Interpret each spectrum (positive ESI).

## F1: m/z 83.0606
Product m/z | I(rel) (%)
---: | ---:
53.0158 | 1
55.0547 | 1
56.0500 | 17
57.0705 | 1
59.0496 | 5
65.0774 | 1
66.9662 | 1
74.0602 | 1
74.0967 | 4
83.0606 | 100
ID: Likely formula C4H6N2 ([M+H]+, ion C4H7N2+). Confidence 0.98. RT = 465 s.
Annotated peaks: m/z 83.0606 C4H7N2+ (precursor); m/z 56.0500 C3H6N+ loss of HCN
Ranked candidates for C4H6N2 [M+H]+: Fomepizole, Cc1cn[nH]c1: 37%; 4-methylimidazole, Cc1cnc[nH]1: 6%; not listed: 57%

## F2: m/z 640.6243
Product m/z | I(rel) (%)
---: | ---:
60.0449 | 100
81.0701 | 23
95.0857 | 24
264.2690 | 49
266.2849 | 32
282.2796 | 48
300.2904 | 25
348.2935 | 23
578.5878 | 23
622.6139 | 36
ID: Likely formula C40H81NO4 ([M+H]+, ion C40H82NO4+). Confidence 0.99. RT = 435 s.
Annotated peaks: m/z 622.6139 C40H80NO3+ loss of H2O; m/z 578.5878 C38H76NO2+ loss of C2H6O2; m/z 300.2904 C18H38NO2+; m/z 282.2796 C18H36NO+; m/z 266.2849 C18H36N+; m/z 264.2690 C18H34N+; m/z 95.0857 C7H11+; m/z 81.0701 C6H9+; m/z 60.0449 C2H6NO+

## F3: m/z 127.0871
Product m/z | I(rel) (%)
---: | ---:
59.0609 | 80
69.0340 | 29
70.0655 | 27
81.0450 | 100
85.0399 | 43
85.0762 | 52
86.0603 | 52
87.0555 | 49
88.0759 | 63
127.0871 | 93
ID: Ion formula C6H11N2O+; adduct and structure open. Confidence 0.97. RT = 429 s.
Annotated peaks: m/z 127.0871 C6H11N2O+ (precursor); m/z 88.0759 C4H10NO+ loss of C2HN; m/z 87.0555 C3H7N2O+ loss of C3H4; m/z 86.0603 C4H8NO+ loss of C2H3N; m/z 85.0762 C4H9N2+ loss of C2H2O; m/z 85.0399 C3H5N2O+ loss of C3H6; m/z 81.0450 C4H5N2+ loss of C2H6O; m/z 70.0655 C4H8N+ loss of C2H3NO; m/z 69.0340 C4H5O+ loss of C2H6N2; m/z 59.0609 C2H7N2+ loss of C4H4O

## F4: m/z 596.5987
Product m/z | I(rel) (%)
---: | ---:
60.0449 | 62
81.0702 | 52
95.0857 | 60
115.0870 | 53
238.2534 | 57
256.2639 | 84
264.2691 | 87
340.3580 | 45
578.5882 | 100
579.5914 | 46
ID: Likely formula C38H77NO3 ([M+H]+, ion C38H78NO3+). Confidence 0.97. RT = 448 s.
Annotated peaks: m/z 578.5882 C38H76NO2+ loss of H2O; m/z 340.3580 C22H46NO+; m/z 264.2691 C18H34N+; m/z 256.2639 C16H34NO+; m/z 238.2534 C16H32N+; m/z 95.0857 C7H11+; m/z 81.0702 C6H9+; m/z 60.0449 C2H6NO+

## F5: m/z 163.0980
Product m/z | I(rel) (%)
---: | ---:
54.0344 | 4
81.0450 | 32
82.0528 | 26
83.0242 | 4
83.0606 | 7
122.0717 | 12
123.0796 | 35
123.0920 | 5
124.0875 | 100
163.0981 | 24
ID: Ion formula C8H11N4+; adduct and structure open. Confidence 0.94. RT = 450 s.
Annotated peaks: m/z 163.0981 C8H11N4+ (precursor); m/z 124.0875 C6H10N3+ loss of C2HN; m/z 123.0920 C7H11N2+ loss of CN2; m/z 123.0796 C6H9N3+•; m/z 122.0717 C6H8N3+ loss of C2H3N; m/z 83.0606 C4H7N2+ loss of C4H4N2; m/z 81.0450 C4H5N2+ loss of C4H6N2

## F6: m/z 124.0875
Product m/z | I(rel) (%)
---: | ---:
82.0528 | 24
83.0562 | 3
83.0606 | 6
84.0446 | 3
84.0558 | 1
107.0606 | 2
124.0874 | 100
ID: Ion formula C6H10N3+; adduct and structure open. Confidence 0.99. RT = 457 s.
Annotated peaks: m/z 124.0874 C6H10N3+ (precursor); m/z 107.0606 C6H7N2+ loss of NH3; m/z 83.0606 C4H7N2+ loss of C2H3N

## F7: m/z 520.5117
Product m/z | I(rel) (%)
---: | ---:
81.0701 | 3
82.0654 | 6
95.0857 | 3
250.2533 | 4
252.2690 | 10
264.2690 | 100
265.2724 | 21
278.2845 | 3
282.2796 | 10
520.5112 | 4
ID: Lipid: Cer 18:1;O2/16:0 (C34H67NO3, [M+H-H2O]+). RT = 447 s.
Annotated peaks: m/z 520.5112 C34H66NO2+ (precursor); m/z 282.2796 C18H36NO+; m/z 264.2690 C18H34N+; m/z 252.2690 C17H34N+; m/z 82.0654 C5H8N+

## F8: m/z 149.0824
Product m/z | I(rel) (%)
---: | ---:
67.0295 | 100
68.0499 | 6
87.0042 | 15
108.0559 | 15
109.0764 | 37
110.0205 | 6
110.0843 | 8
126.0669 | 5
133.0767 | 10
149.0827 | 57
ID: Ion formula C7H9N4+; adduct and structure open. Confidence 0.99. RT = 455 s.
Annotated peaks: m/z 149.0827 C7H9N4+ (precursor); m/z 109.0764 C6H9N2+ loss of CN2; m/z 108.0559 C5H6N3+ loss of C2H3N; m/z 68.0499 C4H6N+ loss of C3H3N3; m/z 67.0295 C3H3N2+ loss of C4H6N2
Ranked candidates for C7H8N4 [M+H]+: (2,6-dimethylpyrimidin-4-yl)cyanamide, Cc1cc(NC#N)nc(C)n1: 8%; Cc1nc(C)nc(CC#N)n1 (in silico): 3%; not listed: 89%

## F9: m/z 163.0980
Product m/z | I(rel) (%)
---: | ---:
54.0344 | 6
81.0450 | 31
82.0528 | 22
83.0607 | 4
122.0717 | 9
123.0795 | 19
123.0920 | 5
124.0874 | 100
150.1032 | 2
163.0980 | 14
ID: Ion formula C8H11N4+; adduct and structure open. Confidence 0.94. RT = 434 s.
Annotated peaks: m/z 163.0980 C8H11N4+ (precursor); m/z 124.0874 C6H10N3+ loss of C2HN; m/z 123.0920 C7H11N2+ loss of CN2; m/z 123.0795 C6H9N3+•; m/z 122.0717 C6H8N3+ loss of C2H3N; m/z 83.0607 C4H7N2+ loss of C4H4N2; m/z 81.0450 C4H5N2+ loss of C4H6N2; m/z 54.0344 C3H4N+

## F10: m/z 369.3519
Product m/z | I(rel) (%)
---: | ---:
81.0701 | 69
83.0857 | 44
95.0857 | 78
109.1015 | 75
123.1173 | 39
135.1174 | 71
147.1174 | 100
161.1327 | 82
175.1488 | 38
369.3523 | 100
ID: Ion formula C27H45+; adduct and structure open. Class: Steroids and steroid derivatives. Confidence 1.00. RT = 445 s.
Annotated peaks: m/z 369.3523 C27H45+ (precursor); m/z 175.1488 C13H19+; m/z 161.1327 C12H17+; m/z 147.1174 C11H15+; m/z 135.1174 C10H15+; m/z 123.1173 C9H15+; m/z 109.1015 C8H13+; m/z 95.0857 C7H11+; m/z 83.0857 C6H11+; m/z 81.0701 C6H9+

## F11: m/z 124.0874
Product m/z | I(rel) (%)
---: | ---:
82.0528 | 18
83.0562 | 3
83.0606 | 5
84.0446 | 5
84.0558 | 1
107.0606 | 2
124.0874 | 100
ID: Ion formula C6H10N3+; adduct and structure open. Confidence 0.99. RT = 446 s.
Annotated peaks: m/z 124.0874 C6H10N3+ (precursor); m/z 107.0606 C6H7N2+ loss of NH3; m/z 84.0558 C3H6N3+ loss of C3H4; m/z 83.0606 C4H7N2+ loss of C2H3N

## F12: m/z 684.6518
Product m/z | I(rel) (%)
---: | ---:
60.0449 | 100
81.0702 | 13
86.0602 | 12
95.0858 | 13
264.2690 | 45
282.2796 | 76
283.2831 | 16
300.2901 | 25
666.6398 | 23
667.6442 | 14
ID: Likely formula C42H85NO5 ([M+H]+, ion C42H86NO5+). Confidence 0.99. RT = 445 s.
Annotated peaks: m/z 666.6398 C42H84NO4+ loss of H2O; m/z 300.2901 C18H38NO2+; m/z 282.2796 C18H36NO+; m/z 264.2690 C18H34N+; m/z 95.0858 C7H11+; m/z 86.0602 C4H8NO+; m/z 81.0702 C6H9+; m/z 60.0449 C2H6NO+

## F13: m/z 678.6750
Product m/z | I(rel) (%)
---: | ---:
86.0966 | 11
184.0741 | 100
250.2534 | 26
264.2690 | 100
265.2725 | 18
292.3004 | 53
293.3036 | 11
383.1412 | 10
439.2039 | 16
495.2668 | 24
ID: Lipid: Cer 44:1;O2 (C44H87NO3, [M+H]+). RT = 451 s.
Annotated peaks: m/z 292.3004 C20H38N+; m/z 264.2690 C18H34N+; m/z 250.2534 C17H32N+

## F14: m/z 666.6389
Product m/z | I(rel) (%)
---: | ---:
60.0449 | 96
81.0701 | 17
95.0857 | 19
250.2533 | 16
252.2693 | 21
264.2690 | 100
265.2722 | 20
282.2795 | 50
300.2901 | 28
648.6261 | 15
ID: Ion formula C42H84NO4+; adduct and structure open. Class: Sphingolipids. Confidence 1.00. RT = 449 s.
Annotated peaks: m/z 300.2901 C18H38NO2+; m/z 282.2795 C18H36NO+; m/z 264.2690 C18H34N+; m/z 252.2693 C17H34N+; m/z 250.2533 C17H32N+; m/z 95.0857 C7H11+; m/z 81.0701 C6H9+; m/z 60.0449 C2H6NO+

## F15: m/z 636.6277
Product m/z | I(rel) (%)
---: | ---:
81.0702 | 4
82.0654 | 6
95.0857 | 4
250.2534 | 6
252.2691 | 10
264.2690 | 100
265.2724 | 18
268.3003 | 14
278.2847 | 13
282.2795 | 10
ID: Fragments are those of a ceramide. Mass fits Cer 18:1;O2/23:0, C41H81NO3, as [M+H]+. RT = 422 s.
Annotated peaks: m/z 282.2795 C18H36NO+; m/z 278.2847 C19H36N+; m/z 268.3003 C18H38N+; m/z 264.2690 C18H34N+; m/z 252.2691 C17H34N+; m/z 250.2534 C17H32N+; m/z 95.0857 C7H11+; m/z 82.0654 C5H8N+

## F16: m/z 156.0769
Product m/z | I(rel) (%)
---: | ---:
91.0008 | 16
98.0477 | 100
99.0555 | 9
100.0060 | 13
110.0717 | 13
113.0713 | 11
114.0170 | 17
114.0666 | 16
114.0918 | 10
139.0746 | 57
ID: Ion formula C6H10N3O2+; adduct and structure open. Confidence 0.99. RT = 455 s.
Annotated peaks: m/z 139.0746 C6H9N3O+•; m/z 114.0666 C4H8N3O+ loss of C2H2O; m/z 113.0713 C5H9N2O+ loss of HNCO; m/z 110.0717 C5H8N3+ loss of CH2O2; m/z 99.0555 C4H7N2O+ loss of C2H3NO

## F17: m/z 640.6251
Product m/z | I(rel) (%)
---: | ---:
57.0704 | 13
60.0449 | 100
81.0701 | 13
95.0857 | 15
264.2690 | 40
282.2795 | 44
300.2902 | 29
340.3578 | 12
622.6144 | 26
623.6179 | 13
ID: Likely formula C40H81NO4 ([M+H]+, ion C40H82NO4+). Confidence 0.99. RT = 457 s.
Annotated peaks: m/z 622.6144 C40H80NO3+ loss of H2O; m/z 340.3578 C22H46NO+; m/z 300.2902 C18H38NO2+; m/z 282.2795 C18H36NO+; m/z 264.2690 C18H34N+; m/z 95.0857 C7H11+; m/z 81.0701 C6H9+; m/z 60.0449 C2H6NO+; m/z 57.0704 C4H9+

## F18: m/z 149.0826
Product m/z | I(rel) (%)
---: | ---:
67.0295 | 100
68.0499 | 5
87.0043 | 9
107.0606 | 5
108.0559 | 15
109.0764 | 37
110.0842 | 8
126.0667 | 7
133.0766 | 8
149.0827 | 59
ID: Ion formula C7H9N4+; adduct and structure open. Confidence 0.99. RT = 429 s.
Annotated peaks: m/z 149.0827 C7H9N4+ (precursor); m/z 109.0764 C6H9N2+ loss of CN2; m/z 108.0559 C5H6N3+ loss of C2H3N; m/z 107.0606 C6H7N2+ loss of CH2N2; m/z 68.0499 C4H6N+ loss of C3H3N3; m/z 67.0295 C3H3N2+ loss of C4H6N2
Ranked candidates for C7H8N4 [M+H]+: (2,6-dimethylpyrimidin-4-yl)cyanamide, Cc1cc(NC#N)nc(C)n1: 7%; 5,7-dimethyl-[1,2,4]triazolo[1,5-a]pyrimidine, Cc1cc(C)n2ncnc2n1: 3%; not listed: 90%

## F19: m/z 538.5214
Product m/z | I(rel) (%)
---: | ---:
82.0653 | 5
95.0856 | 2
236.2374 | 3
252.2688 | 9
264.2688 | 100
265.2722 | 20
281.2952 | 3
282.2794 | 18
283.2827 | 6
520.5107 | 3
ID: ceramide; Cer 18:1;O2/16:0; C34H67NO3; [M+H]+. RT = 460 s.
Annotated peaks: m/z 282.2794 C18H36NO+; m/z 264.2688 C18H34N+; m/z 252.2688 C17H34N+; m/z 82.0653 C5H8N+

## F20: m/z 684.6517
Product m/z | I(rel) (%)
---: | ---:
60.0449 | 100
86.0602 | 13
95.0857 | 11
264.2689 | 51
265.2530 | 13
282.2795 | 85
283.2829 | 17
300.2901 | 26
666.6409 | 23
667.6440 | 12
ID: Ion formula C42H86NO5+; adduct and structure open. Confidence 1.00. RT = 434 s.
Annotated peaks: m/z 666.6409 C42H84NO4+ loss of H2O; m/z 300.2901 C18H38NO2+; m/z 282.2795 C18H36NO+; m/z 265.2530 C18H33O+; m/z 264.2689 C18H34N+; m/z 95.0857 C7H11+; m/z 86.0602 C4H8NO+; m/z 60.0449 C2H6NO+

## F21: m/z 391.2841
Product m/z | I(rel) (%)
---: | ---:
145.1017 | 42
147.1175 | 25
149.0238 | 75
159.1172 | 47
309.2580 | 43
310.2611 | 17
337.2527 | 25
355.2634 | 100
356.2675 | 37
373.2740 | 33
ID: Likely formula C24H38O4 ([M+H]+, ion C24H39O4+). Class: Steroids and steroid derivatives. Confidence 0.77. RT = 472 s.
Annotated peaks: m/z 373.2740 C24H37O3+ loss of H2O; m/z 355.2634 C24H35O2+ loss of 2 H2O; m/z 337.2527 C24H33O+ loss of 3 H2O; m/z 309.2580 C23H33+ loss of CH6O4; m/z 159.1172 C12H15+; m/z 149.0238 C8H5O3+; m/z 147.1175 C11H15+; m/z 145.1017 C11H13+
Ranked candidates for C24H38O4 [M+H]+: CC(CCC(=O)O)C1CCC2C3CC(=O)C4CC(O)CCC4(C)C3CCC12C: 9%; 3beta,7beta-Dihydroxychol-5-en-24-oic Acid, CC(CCC(=O)O)C1CCC2C3C(O)C=C4CC(O)CCC4(C)C3CCC12C: 5%; not listed: 86%

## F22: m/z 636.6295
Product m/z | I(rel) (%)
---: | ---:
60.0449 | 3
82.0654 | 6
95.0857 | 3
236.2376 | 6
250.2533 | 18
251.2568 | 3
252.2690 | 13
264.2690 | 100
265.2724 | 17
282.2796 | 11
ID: Fragments are those of a ceramide. Mass fits Cer 18:1;O2/23:0, C41H81NO3, as [M+H]+. RT = 444 s.
Annotated peaks: m/z 282.2796 C18H36NO+; m/z 264.2690 C18H34N+; m/z 252.2690 C17H34N+; m/z 250.2533 C17H32N+; m/z 236.2376 C16H30N+; m/z 82.0654 C5H8N+

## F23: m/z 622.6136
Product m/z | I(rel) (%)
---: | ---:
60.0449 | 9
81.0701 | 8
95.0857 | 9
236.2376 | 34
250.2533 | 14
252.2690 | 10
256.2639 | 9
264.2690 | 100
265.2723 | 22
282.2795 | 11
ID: Cer 40:1;O2, C40H79NO3, [M+H]+; ceramide by its class-specific fragments. RT = 448 s.
Annotated peaks: m/z 282.2795 C18H36NO+; m/z 264.2690 C18H34N+; m/z 256.2639 C16H34NO+; m/z 252.2690 C17H34N+; m/z 250.2533 C17H32N+; m/z 236.2376 C16H30N+; m/z 95.0857 C7H11+; m/z 81.0701 C6H9+; m/z 60.0449 C2H6NO+

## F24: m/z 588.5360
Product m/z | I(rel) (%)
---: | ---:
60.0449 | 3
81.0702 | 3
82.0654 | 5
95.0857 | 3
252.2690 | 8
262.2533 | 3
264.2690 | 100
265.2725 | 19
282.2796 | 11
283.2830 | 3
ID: Likely formula C38H69NO3 ([M+H]+, ion C38H70NO3+). Confidence 0.99. RT = 433 s.
Annotated peaks: m/z 282.2796 C18H36NO+; m/z 264.2690 C18H34N+; m/z 252.2690 C17H34N+; m/z 82.0654 C5H8N+

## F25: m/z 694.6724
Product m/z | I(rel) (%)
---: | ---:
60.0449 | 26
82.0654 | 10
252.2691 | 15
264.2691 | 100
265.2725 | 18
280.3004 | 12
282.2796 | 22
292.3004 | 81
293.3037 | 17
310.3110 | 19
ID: Likely formula C44H87NO4 ([M+H]+, ion C44H88NO4+). Confidence 0.93. RT = 451 s.
Annotated peaks: m/z 310.3110 C20H40NO+; m/z 292.3004 C20H38N+; m/z 282.2796 C18H36NO+; m/z 280.3004 C19H38N+; m/z 264.2691 C18H34N+; m/z 252.2691 C17H34N+; m/z 82.0654 C5H8N+; m/z 60.0449 C2H6NO+

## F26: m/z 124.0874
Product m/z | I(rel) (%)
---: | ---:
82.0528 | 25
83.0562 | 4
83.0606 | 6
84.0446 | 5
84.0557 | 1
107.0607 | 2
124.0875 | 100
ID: Ion formula C6H10N3+; adduct and structure open. Confidence 0.99. RT = 425 s.
Annotated peaks: m/z 124.0875 C6H10N3+ (precursor); m/z 107.0607 C6H7N2+ loss of NH3; m/z 83.0606 C4H7N2+ loss of C2H3N

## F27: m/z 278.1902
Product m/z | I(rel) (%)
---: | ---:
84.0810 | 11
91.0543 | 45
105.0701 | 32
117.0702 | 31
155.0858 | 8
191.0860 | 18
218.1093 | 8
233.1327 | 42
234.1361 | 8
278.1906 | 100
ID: Ion formula C20H24N+; adduct and structure open. Class: Dibenzocycloheptenes. Confidence 1.00. RT = 459 s.
Annotated peaks: m/z 278.1906 C20H24N+ (precursor); m/z 233.1327 C18H17+ loss of C2H7N; m/z 218.1093 C17H14+•; m/z 191.0860 C15H11+ loss of C5H13N; m/z 155.0858 C12H11+; m/z 117.0702 C9H9+; m/z 105.0701 C8H9+; m/z 91.0543 C7H7+; m/z 84.0810 C5H10N+

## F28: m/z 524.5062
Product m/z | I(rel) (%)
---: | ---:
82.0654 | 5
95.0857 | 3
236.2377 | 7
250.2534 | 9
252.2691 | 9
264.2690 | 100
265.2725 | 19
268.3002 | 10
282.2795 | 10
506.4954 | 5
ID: Level 3: Cer 18:1;O2/15:0 | C33H65NO3 | [M+H]+. RT = 421 s.
Annotated peaks: m/z 506.4954 C33H64NO2+ loss of H2O; m/z 282.2795 C18H36NO+; m/z 268.3002 C18H38N+; m/z 264.2690 C18H34N+; m/z 252.2691 C17H34N+; m/z 250.2534 C17H32N+; m/z 236.2377 C16H30N+; m/z 82.0654 C5H8N+

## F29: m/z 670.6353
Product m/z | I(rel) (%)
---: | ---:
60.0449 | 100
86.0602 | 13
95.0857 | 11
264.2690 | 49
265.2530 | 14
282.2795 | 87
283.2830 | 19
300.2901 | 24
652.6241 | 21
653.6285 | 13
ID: Ion formula C41H84NO5+; adduct and structure open. Class: Sphingolipids. Confidence 0.99. RT = 457 s.
Annotated peaks: m/z 652.6241 C41H82NO4+ loss of H2O; m/z 300.2901 C18H38NO2+; m/z 282.2795 C18H36NO+; m/z 265.2530 C18H33O+; m/z 264.2690 C18H34N+; m/z 95.0857 C7H11+; m/z 86.0602 C4H8NO+; m/z 60.0449 C2H6NO+

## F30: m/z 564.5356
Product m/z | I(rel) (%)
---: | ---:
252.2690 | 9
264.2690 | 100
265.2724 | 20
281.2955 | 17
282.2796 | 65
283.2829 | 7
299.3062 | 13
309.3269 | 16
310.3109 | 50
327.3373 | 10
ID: [M+H]+ of Cer 18:1;O2/18:1, C36H69NO3 (rule-based lipid annotation). RT = 447 s.
Annotated peaks: m/z 310.3109 C20H40NO+; m/z 282.2796 C18H36NO+; m/z 264.2690 C18H34N+; m/z 252.2690 C17H34N+

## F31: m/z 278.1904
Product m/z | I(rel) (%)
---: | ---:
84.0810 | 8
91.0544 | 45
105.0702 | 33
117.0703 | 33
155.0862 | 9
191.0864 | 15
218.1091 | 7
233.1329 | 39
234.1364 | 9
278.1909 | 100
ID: Putatively Amitriptyline (C20H23N, [M+H]+): C(CCN(C)C)=C1c2ccccc2CCc2ccccc21. (Benzenoids / Dibenzocycloheptenes). RT = 429 s.
Annotated peaks: m/z 278.1909 C20H24N+ (precursor); m/z 233.1329 C18H17+ loss of C2H7N; m/z 218.1091 C17H14+•; m/z 191.0864 C15H11+ loss of C5H13N; m/z 155.0862 C12H11+; m/z 117.0703 C9H9+; m/z 105.0702 C8H9+; m/z 91.0544 C7H7+ benzyl/tropylium; m/z 84.0810 C5H10N+

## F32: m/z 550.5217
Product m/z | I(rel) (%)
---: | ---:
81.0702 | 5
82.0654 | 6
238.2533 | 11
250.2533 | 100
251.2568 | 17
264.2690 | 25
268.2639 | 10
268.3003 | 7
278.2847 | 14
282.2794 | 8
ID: Likely formula C35H67NO3 ([M+H]+, ion C35H68NO3+). Class: Sphingolipids. Confidence 0.96. RT = 427 s.
Annotated peaks: m/z 282.2794 C18H36NO+; m/z 278.2847 C19H36N+; m/z 268.3003 C18H38N+; m/z 268.2639 C17H34NO+; m/z 264.2690 C18H34N+; m/z 250.2533 C17H32N+; m/z 238.2533 C16H32N+; m/z 82.0654 C5H8N+; m/z 81.0702 C6H9+

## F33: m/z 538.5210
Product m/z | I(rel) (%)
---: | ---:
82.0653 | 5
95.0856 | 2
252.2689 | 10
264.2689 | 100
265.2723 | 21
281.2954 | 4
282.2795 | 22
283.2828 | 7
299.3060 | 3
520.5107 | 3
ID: ceramide; Cer 18:1;O2/16:0; C34H67NO3; [M+H]+. RT = 449 s.
Annotated peaks: m/z 282.2795 C18H36NO+; m/z 264.2689 C18H34N+; m/z 252.2689 C17H34N+; m/z 82.0653 C5H8N+

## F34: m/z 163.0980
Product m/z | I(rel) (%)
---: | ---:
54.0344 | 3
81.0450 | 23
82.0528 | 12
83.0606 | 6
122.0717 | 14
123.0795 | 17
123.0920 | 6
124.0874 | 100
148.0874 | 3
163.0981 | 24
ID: Ion formula C8H11N4+; adduct and structure open. Confidence 0.94. RT = 423 s.
Annotated peaks: m/z 163.0981 C8H11N4+ (precursor); m/z 124.0874 C6H10N3+ loss of C2HN; m/z 123.0920 C7H11N2+ loss of CN2; m/z 123.0795 C6H9N3+•; m/z 122.0717 C6H8N3+ loss of C2H3N; m/z 83.0606 C4H7N2+ loss of C4H4N2; m/z 81.0450 C4H5N2+ loss of C4H6N2

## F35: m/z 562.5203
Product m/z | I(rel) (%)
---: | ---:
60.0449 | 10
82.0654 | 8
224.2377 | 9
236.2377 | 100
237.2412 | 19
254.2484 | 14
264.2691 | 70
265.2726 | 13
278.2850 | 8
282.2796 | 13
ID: Level 3: Cer 36:3;O2 | C36H67NO3 | [M+H]+. RT = 429 s.
Annotated peaks: m/z 282.2796 C18H36NO+; m/z 278.2850 C19H36N+; m/z 264.2691 C18H34N+; m/z 254.2484 C16H32NO+; m/z 236.2377 C16H30N+; m/z 224.2377 C15H30N+; m/z 82.0654 C5H8N+; m/z 60.0449 C2H6NO+

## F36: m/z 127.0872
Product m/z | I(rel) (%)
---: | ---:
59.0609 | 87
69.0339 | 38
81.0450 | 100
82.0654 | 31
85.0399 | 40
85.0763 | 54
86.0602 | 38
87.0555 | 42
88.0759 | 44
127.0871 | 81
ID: Ion formula C6H11N2O+; adduct and structure open. Confidence 0.97. RT = 442 s.
Annotated peaks: m/z 127.0871 C6H11N2O+ (precursor); m/z 88.0759 C4H10NO+ loss of C2HN; m/z 87.0555 C3H7N2O+ loss of C3H4; m/z 86.0602 C4H8NO+ loss of C2H3N; m/z 85.0763 C4H9N2+ loss of C2H2O; m/z 85.0399 C3H5N2O+ loss of C3H6; m/z 82.0654 C5H8N+ loss of CH3NO; m/z 81.0450 C4H5N2+ loss of C2H6O; m/z 69.0339 C4H5O+ loss of C2H6N2; m/z 59.0609 C2H7N2+ loss of C4H4O

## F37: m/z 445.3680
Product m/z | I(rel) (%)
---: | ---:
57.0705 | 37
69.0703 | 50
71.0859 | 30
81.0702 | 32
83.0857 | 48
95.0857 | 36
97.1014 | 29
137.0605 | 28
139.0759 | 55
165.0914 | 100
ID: Ion formula C29H49O3+; adduct and structure open. Confidence 0.98. RT = 424 s.
Annotated peaks: m/z 165.0914 C10H13O2+; m/z 139.0759 C8H11O2+; m/z 137.0605 C8H9O2+; m/z 97.1014 C7H13+; m/z 95.0857 C7H11+; m/z 83.0857 C6H11+; m/z 81.0702 C6H9+; m/z 71.0859 C5H11+; m/z 69.0703 C5H9+; m/z 57.0705 C4H9+

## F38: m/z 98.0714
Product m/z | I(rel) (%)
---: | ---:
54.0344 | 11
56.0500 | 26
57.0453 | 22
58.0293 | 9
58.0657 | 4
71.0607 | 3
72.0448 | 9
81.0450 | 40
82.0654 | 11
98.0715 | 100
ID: Ion formula C4H8N3+; adduct and structure open. Confidence 1.00. RT = 433 s.
Annotated peaks: m/z 98.0715 C4H8N3+ (precursor); m/z 81.0450 C4H5N2+ loss of NH3; m/z 71.0607 C3H7N2+ loss of HCN; m/z 58.0657 C3H8N+ loss of CN2; m/z 57.0453 C2H5N2+ loss of C2H3N; m/z 56.0500 C3H6N+ loss of CH2N2; m/z 54.0344 C3H4N+ loss of CH4N2

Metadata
Organism: Mus musculus
Instrument: Q-Exactive
Study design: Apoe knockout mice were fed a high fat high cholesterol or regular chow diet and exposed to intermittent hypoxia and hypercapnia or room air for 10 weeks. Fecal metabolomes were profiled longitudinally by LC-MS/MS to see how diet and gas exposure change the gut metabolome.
Genotype: Apoe knockout
Material: feces
Title: ApoEKO IHC mousegut
